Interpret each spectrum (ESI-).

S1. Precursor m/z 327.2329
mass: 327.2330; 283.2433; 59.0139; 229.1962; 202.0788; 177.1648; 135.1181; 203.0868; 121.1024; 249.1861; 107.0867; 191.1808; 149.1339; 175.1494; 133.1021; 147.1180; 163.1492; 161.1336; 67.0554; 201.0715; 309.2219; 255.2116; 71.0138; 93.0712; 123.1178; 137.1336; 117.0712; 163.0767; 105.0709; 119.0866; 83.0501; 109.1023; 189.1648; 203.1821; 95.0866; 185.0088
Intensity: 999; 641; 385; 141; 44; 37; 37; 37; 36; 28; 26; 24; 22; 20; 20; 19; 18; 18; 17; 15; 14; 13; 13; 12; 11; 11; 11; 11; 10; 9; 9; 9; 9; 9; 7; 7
ann: C22H31O2- (precursor); C21H31- (CO2 lost); C2H3O2-; C17H25- (C5H6O2 lost); -; C13H21- (C9H10O2 lost); C10H15- (C12H16O2 lost); -; C9H13-; C16H25O2- (C6H6 lost); C8H11-; C14H23- (C8H8O2 lost); C11H17- (C11H14O2 lost); C13H19- (C9H12O2 lost); C10H13- (C12H18O2 lost); C11H15- (C11H16O2 lost); C12H19- (C10H12O2 lost); C12H17- (C10H14O2 lost); -; -; C22H29O- (H2O lost); C19H27- (C3H4O2 lost); C3H3O2-; -; -; -; C9H9-; C10H11O2- (C12H20 lost); C8H9-; C9H11-; C5H7O-; -; C14H21- (C8H10O2 lost); -; -; -
Call: Lipid FA 22:6 (C22H32O2, [M-H]-), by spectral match. The chain is known only by its carbons and double bonds. Belongs to fatty acid. Retention 0.4 min. Collision energy 40.

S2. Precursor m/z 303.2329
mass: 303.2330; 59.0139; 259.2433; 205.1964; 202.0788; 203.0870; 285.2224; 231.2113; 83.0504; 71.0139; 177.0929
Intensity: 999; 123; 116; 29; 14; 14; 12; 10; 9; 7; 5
ann: C20H31O2- (precursor); C2H3O2-; C19H31- (CO2 lost); C15H25- (C5H6O2 lost); -; -; C20H29O- (H2O lost); C17H27- (C3H4O2 lost); C5H7O-; C3H3O2-; C11H13O2- (C9H18 lost)
Call: C20H31O2-; most likely C20H32O2 as [M-H]-. No structure assigned. Likely class: Fatty Acyls. (p = 0.96). Retention 0.4 min. Collision energy 40.

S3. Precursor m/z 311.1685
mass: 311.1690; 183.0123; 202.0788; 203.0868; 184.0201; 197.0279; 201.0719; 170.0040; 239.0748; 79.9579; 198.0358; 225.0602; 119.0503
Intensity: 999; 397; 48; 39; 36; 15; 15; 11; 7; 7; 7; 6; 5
ann: C17H27O3S- (precursor); C8H7O3S- (C9H20 lost); -; -; -; -; -; -; -; -; -; -; -
Call: C17H27O3S-; most likely C17H28O3S as [M-H]-. No structure assigned. Likely class: Benzene and substituted derivatives. (p = 0.97). Retention 0.4 min. Collision energy 40.
Structure candidates for C17H28O3S [M-H]-, most likely first: 4-undecan-3-ylbenzenesulfonic acid, CCCCCCCCC(CC)c1ccc(S(=O)(=O)O)cc1 (0.09) | C11-LAS, CCCCCCC(CCCC)c1ccc(S(=O)(=O)O)cc1 (0.06) | 4-undecan-2-ylbenzenesulfonic acid, CCCCCCCCCC(C)c1ccc(S(=O)(=O)O)cc1 (0.05) | 4-undecan-6-ylbenzenesulfonic acid, CCCCCC(CCCCC)c1ccc(S(=O)(=O)O)cc1 (0.04) | 4-undecan-4-ylbenzenesulfonic acid, CCCCCCCC(CCC)c1ccc(S(=O)(=O)O)cc1 (in silico) (0.03) | something else (0.73)

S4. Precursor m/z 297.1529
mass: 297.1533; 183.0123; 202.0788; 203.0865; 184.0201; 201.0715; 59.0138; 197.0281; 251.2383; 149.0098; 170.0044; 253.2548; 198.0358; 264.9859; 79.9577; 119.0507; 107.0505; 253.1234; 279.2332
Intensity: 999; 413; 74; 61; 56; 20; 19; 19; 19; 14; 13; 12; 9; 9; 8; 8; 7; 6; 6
ann: C16H25O3S- (precursor); C8H7O3S- (C8H18 lost); -; -; C8H8O3S-•; -; C2H3O2-; C9H9O3S- (C7H16 lost); -; -; -; -; -; -; -; -; -; -; -
Call: C16H25O3S-; most likely C16H26O3S as [M-H]-. No structure assigned. Likely class: Benzene and substituted derivatives. (p = 0.98). Retention 0.4 min. Collision energy 40.
Structure candidates for C16H26O3S [M-H]-, most likely first: 4-decylbenzenesulfonic acid, CCCCCCCCCCc1ccc(S(=O)(=O)O)cc1 (0.44) | 4-decan-3-ylbenzenesulfonic acid, CCCCCCCC(CC)c1ccc(S(=O)(=O)O)cc1 (0.06) | 4-(7-methylnonan-3-yl)benzenesulfonic acid, CCC(C)CCCC(CC)c1ccc(S(=O)(=O)O)cc1 (0.03) | something else (0.47)

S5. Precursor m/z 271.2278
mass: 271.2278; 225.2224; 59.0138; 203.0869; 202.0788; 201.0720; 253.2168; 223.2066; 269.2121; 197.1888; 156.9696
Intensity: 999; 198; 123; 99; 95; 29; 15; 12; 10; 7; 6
ann: C16H31O3- (precursor); C15H29O- (CH2O2 lost); C2H3O2-; -; -; -; C16H29O2- (H2O lost); C15H27O- (CH4O2 lost); -; -; -
Call: Ion formula C16H31O3-; adduct and structure open. Likely class: Fatty Acyls. (p = 1.00). Retention 0.5 min. Collision energy 40.

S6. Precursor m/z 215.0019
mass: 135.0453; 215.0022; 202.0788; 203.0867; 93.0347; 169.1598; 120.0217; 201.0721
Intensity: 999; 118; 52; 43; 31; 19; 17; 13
ann: C8H7O2- (SO3 lost); C8H7O5S- (precursor); -; -; -; -; -; -
Call: C8H7O5S-; most likely C8H8O5S as [M-H]-. No structure assigned. Likely class: Organic sulfuric acids and derivatives. (p = 0.98). Retention 0.5 min. Collision energy 40.
Structure candidates for C8H8O5S [M-H]-, most likely first: (5-ethenyl-2-hydroxyphenyl)oxidanesulfonic acid, C=Cc1ccc(O)c(OS(=O)(=O)O)c1 (0.17) | something else (0.83)

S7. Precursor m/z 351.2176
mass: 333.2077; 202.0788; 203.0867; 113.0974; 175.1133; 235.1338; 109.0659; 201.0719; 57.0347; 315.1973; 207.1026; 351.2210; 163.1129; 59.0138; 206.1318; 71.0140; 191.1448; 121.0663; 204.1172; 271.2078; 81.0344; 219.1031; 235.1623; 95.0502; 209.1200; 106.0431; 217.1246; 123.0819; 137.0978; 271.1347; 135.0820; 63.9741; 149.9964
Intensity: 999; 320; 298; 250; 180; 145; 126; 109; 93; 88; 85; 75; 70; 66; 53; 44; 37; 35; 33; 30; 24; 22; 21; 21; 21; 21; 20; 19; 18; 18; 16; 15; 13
ann: C20H29O4- (H2O lost); -; -; C7H13O-; C12H15O- (C8H16O4 lost); C14H19O3- (C6H12O2 lost); C7H9O-; -; C3H5O-; C20H27O3- (2 H2O lost); C12H15O3- (C8H16O2 lost); C20H31O5- (precursor); C11H15O- (C9H16O4 lost); C2H3O2-; -; C3H3O2-; -; -; -; -; -; -; -; -; -; -; -; -; -; -; -; -; -
Call: C20H31O5-; most likely C20H32O5 as [M-H]-. No structure assigned. Likely class: Fatty Acyls. (p = 0.96). Retention 0.5 min. Collision energy 40.
Structure candidates for C20H32O5 [M-H]-, most likely first: 13,14-dihydro-15-keto Prostaglandin E2, CCCCCC(=O)CCC1C(O)CC(=O)C1CC=CCCCC(=O)O (0.22) | something else (0.78)

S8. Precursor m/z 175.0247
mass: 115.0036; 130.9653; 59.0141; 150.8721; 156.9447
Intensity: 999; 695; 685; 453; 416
ann: C4H3O4- (C2H4O2 lost); -; C2H3O2- (C4H4O4 lost); -; -
Call: Ion formula C6H7O6-; adduct and structure open. (p = 1.00). Retention 0.5 min. Collision energy 30.

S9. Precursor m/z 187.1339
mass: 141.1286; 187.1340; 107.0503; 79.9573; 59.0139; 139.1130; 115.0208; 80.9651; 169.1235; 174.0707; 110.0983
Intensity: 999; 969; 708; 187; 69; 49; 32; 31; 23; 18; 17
ann: C9H17O- (CH2O2 lost); C10H19O3- (precursor); C7H7O- (C3H12O2 lost); -; C2H3O2- (C8H16O lost); C9H15O- (CH4O2 lost); -; -; -; -; -
Call: Ion formula C10H19O3-; adduct and structure open. Likely class: Fatty Acyls. (p = 1.00). Retention 0.5 min. Collision energy 40.

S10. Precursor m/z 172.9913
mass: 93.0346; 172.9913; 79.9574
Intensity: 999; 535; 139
ann: C6H5O- (*Oc1ccccc1); C6H5O4S- (precursor); -
Call: [M-H]- of C6H6O4S: Phenylsulfate, O=S(=O)(O)Oc1ccccc1. Likely class: Organic sulfuric acids and derivatives. (p = 0.91). Retention 0.6 min. Collision energy 40.
Structure candidates for C6H6O4S [M-H]-, most likely first: Phenylsulfate, O=S(=O)(O)Oc1ccccc1 (0.91) | something else (0.09)

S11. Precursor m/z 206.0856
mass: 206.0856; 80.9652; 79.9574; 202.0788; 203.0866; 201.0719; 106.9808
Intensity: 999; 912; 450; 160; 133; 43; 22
ann: C8H16NO3S- (precursor); HO3S- (C8H15N lost); -; -; -; -; -
Call: C8H16NO3S-; most likely C8H17NO3S as [M-H]-. No structure assigned. (p = 0.99). Retention 0.6 min. Collision energy 40.
Structure candidates for C8H17NO3S [M-H]-, most likely first: 1-(cyclohexylamino)ethanesulfonic acid, CC(NC1CCCCC1)S(=O)(=O)O (0.08) | CHES, O=S(=O)(O)CCNC1CCCCC1 (0.06) | something else (0.86)

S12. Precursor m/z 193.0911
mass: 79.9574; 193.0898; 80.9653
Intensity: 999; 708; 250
ann: -; C8H17O3S- (precursor); HO3S- (C8H16 lost)
Call: C8H17O3S-; most likely C8H18O3S as [M-H]-. No structure assigned. Likely class: Organic sulfonic acids and derivatives. (p = 0.93). Retention 0.6 min. Collision energy 50.
Structure candidates for C8H18O3S [M-H]-, most likely first: octane-1-sulfonic acid, CCCCCCCCS(=O)(=O)O (0.48) | something else (0.52)

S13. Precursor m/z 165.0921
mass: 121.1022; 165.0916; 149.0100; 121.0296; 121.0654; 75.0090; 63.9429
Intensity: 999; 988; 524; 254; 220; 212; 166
ann: C9H13- (CO2 lost); C10H13O2- (precursor); -; C7H5O2- (C3H8 lost); C8H9O- (C2H4O lost); -; -
Call: Ion formula C10H13O2-; adduct and structure open. May be an in-source fragment. (p = 0.97). Retention 0.6 min. Collision energy 40.

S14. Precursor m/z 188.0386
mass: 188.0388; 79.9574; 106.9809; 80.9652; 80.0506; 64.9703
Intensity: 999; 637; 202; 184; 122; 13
ann: C7H10NO3S- (precursor); -; C2H3O3S- (C5H7N lost); HO3S- (C7H9N lost); C5H6N- (C2H4O3S lost); -
Call: C7H10NO3S-; most likely C7H11NO3S as [M-H]-. No structure assigned. (p = 0.99). Retention 0.6 min. Collision energy 40.
Structure candidates for C7H11NO3S [M-H]-, most likely first: O=S(=O)(O)CCN1C=CC=CC1 (0.23) | something else (0.77)

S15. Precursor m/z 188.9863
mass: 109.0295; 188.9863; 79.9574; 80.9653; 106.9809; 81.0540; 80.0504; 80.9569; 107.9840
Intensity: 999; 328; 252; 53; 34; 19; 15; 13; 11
ann: C6H5O2- (SO3 lost); C6H5O5S- (precursor); -; HO3S- (C6H4O2 lost); -; -; -; -; -
Call: C6H5O5S-; most likely C6H6O5S as [M-H]-. No structure assigned. (p = 1.00). Retention 0.6 min. Collision energy 40.
Structure candidates for C6H6O5S [M-H]-, most likely first: Pyrocatechol sulfate, O=S(=O)(O)Oc1ccccc1O (0.33) | Quinol sulfate, O=S(=O)(O)Oc1ccc(O)cc1 (0.05) | something else (0.62)

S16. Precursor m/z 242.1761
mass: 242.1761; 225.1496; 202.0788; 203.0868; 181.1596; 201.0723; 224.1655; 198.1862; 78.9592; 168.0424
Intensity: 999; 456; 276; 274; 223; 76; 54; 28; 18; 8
ann: C13H24NO3- (precursor); C13H21O3- (NH3 lost); -; -; C12H21O- (CH3NO2 lost); -; C13H22NO2- (H2O lost); C12H24NO- (CO2 lost); -; -
Call: C13H24NO3-; most likely C13H25NO3 as [M-H]-. No structure assigned. Likely class: Fatty Acyls. (p = 0.99). Retention 0.6 min. Collision energy 40.
Structure candidates for C13H25NO3 [M-H]-, most likely first: 13-amino-13-oxotridecanoic acid, NC(=O)CCCCCCCCCCCC(=O)O (in silico) (0.18) | something else (0.82)

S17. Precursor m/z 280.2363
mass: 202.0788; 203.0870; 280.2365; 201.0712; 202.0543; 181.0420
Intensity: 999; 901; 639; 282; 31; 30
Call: Unassigned. Retention 0.6 min. Collision energy 40.

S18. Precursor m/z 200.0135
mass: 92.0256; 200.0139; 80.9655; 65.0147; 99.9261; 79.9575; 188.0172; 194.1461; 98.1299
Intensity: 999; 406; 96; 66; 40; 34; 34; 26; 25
ann: C4H2N3- (C2H4O3S lost); C6H6N3O3S- (precursor); HO3S- (C6H5N3 lost); C3HN2- (C3H5NO3S lost); -; -; -; -; -
Call: C6H6N3O3S-; most likely C6H7N3O3S as [M-H]-. No structure assigned. (p = 0.99). Retention 0.8 min. Collision energy 40.

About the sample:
Instrument: Thermo Orbitrap Exploris 120
This injection: run type: pooled QC; chromatography: HILIC; Premier ZHILIC column (2.1 × 100 mm, 1.7 μm); material: Colon
Study: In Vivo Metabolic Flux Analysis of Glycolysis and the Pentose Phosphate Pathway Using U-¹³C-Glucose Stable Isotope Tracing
